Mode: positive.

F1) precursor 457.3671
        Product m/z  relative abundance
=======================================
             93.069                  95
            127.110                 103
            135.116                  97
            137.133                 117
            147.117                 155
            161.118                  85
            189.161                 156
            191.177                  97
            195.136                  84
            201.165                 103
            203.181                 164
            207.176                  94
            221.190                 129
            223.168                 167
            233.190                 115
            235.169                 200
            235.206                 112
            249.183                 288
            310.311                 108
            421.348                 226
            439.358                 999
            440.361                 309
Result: The ion is C30H49O3+. RT = 7.3 min.
Peaks:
- 439.358 C30H47O2+
- 421.348 C30H45O+
- 249.183 C16H25O2+
- 235.206 C16H27O+
- 235.169 C15H23O2+
- 233.190 C16H25O+
- 223.168 C14H23O2+
- 221.190 C15H25O+
- 207.176 C14H23O+
- 203.181 C15H23+
- 201.165 C15H21+
- 195.136 C12H19O2+
- 191.177 C14H23+
- 161.118 C8H17O3+
- 147.117 C11H15+
- 137.133 C10H17+
- 135.116 C10H15+
- 127.110 C8H15O+
- 93.069 C7H9+

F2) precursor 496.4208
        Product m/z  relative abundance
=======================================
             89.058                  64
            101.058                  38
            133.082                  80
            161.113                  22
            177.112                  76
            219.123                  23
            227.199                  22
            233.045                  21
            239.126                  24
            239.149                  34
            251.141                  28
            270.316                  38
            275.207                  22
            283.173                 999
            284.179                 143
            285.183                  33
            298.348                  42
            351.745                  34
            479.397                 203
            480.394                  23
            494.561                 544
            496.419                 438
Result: Likely formula C26H54O7 ([M+NH4]+, ion C26H58NO7+). RT = 7.3 min.
Possible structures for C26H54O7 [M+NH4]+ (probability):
- 3,6,9,12,15,18-Hexaoxadotriacontan-1-ol, CCCCCCCCCCCCCCOCCOCCOCCOCCOCCOCCO (0.28)
- CCCCCCCCCCCCC(C)OCCOCCOCCOCCOCCOCCO (in silico) (0.05)
- other (0.67)
Peaks:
- 496.419 C26H58NO7+ (precursor)
- 479.397 C26H55O7+
- 298.348 C20H44N+
- 283.173 C12H27O7+

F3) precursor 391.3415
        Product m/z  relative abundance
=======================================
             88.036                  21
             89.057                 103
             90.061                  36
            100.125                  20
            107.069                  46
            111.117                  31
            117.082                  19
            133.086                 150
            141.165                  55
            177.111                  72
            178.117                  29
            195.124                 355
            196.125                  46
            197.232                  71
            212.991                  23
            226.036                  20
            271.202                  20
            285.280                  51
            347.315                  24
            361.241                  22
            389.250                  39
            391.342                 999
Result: The ion is C22H47O5+. Likely class: Organooxygen compounds. May be an in-source fragment. RT = 7.4 min.
Peaks:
- 391.342 C22H47O5+ (precursor)
- 347.315 C20H43O4+
- 285.280 C18H37O2+
- 195.124 C8H19O5+
- 141.165 C10H21+
- 111.117 C8H15+
- 107.069 C4H11O3+

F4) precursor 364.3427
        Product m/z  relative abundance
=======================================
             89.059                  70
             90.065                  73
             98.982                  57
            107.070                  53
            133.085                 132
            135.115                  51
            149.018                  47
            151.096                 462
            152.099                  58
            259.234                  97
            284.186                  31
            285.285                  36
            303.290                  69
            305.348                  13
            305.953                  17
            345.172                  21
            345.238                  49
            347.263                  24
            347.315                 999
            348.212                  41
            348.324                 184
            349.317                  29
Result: Likely formula C20H42O4 ([M+NH4]+, ion C20H46NO4+). Likely class: Organooxygen compounds. RT = 7.4 min.
Possible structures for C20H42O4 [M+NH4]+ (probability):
- 2-[2-(2-tetradecoxyethoxy)ethoxy]ethanol, CCCCCCCCCCCCCCOCCOCCOCCO (0.47)
- other (0.53)
Peaks:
- 347.315 C20H43O4+
- 303.290 C18H39O3+
- 151.096 C6H15O4+
- 135.115 C10H15+
- 107.070 C4H11O3+

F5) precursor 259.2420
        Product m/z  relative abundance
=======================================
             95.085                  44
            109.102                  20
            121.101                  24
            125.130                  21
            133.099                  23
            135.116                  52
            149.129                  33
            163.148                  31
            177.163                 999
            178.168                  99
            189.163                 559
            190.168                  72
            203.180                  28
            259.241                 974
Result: The ion is C19H31+. RT = 7.4 min.
Possible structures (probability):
- 5alpha-Androstan-3beta-ol, CC12CCCC1C1CCC3CC(O)CCC3(C)C1CC2 as [M+H-H2O]+ (0.08)
- CCCC=CC=C(C)C=CC1=C(C)CCCC1(C)C as [M+H]+ (0.05)
- other (0.87)
Peaks:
- 259.241 C19H31+ (precursor)
- 189.163 C14H21+
- 177.163 C13H21+
- 135.116 C10H15+
- 95.085 C7H11+

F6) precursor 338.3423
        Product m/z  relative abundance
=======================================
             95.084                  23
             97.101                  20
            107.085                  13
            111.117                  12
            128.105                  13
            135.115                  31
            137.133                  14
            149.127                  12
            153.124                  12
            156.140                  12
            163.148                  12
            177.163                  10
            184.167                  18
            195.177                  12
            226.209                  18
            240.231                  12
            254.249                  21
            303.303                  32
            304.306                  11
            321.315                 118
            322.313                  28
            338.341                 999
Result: Lipid FA 22:1 amide (C22H43NO, [M+H]+); chains and positions are not fixed. RT = 8.4 min.
Peaks:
- 338.341 C22H44NO+ (precursor)
- 322.313 C21H40NO+
- 321.315 C22H41O+
- 303.303 C22H39+
- 254.249 C16H32NO+
- 240.231 C15H30NO+
- 177.163 C13H21+
- 163.148 C12H19+
- 156.140 C9H18NO+
- 137.133 C10H17+
- 135.115 C10H15+
- 128.105 C7H14NO+
- 111.117 C8H15+
- 107.085 C8H11+
- 97.101 C7H13+
- 95.084 C7H11+

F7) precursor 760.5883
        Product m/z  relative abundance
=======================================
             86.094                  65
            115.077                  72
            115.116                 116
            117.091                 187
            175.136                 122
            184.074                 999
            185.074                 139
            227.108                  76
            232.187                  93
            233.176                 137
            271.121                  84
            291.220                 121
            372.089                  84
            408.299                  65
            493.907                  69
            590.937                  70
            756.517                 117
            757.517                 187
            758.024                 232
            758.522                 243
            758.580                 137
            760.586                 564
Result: Fragments are those of a phosphatidylcholine. Mass fits PC 34:1, C42H82NO8P, as [M+H]+. RT = 8.6 min.
Peaks:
- 233.176 C12H25O4+
- 227.108 C15H15O2+
- 117.091 C6H13O2+

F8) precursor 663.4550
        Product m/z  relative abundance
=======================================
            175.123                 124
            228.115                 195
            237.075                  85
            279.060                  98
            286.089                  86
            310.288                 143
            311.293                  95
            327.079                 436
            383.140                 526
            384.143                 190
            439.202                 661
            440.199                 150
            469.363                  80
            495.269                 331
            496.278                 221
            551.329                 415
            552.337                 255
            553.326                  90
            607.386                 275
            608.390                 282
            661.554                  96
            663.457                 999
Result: Formula C42H63O4P, ion [M+H]+. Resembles Tris(2,4-di-tert-butylphenyl)phosphate (CC(C)(C)c1ccc(OP(=O)(Oc2ccc(C(C)(C)C)cc2C(C)(C)C)Oc2ccc(C(C)(C)C)cc2C(C)(C)C)c(C(C)(C)C)c1) but not peak for peak; possibly an isomer. (Organic acids and derivatives > Organic phosphoric acids and derivatives). RT = 9.4 min.
Peaks:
- 663.457 C42H64O4P+ (precursor)
- 551.329 C34H48O4P+
- 495.269 C30H40O4P+
- 439.202 C26H32O4P+
- 383.140 C22H24O4P+

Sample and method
Species: Homo sapiens
Mass spectrometer: maXis
Preparation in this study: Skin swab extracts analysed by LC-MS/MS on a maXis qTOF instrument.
Material: skin swab extract
Project: skin swabs
Keywords: skin swabs, lesions
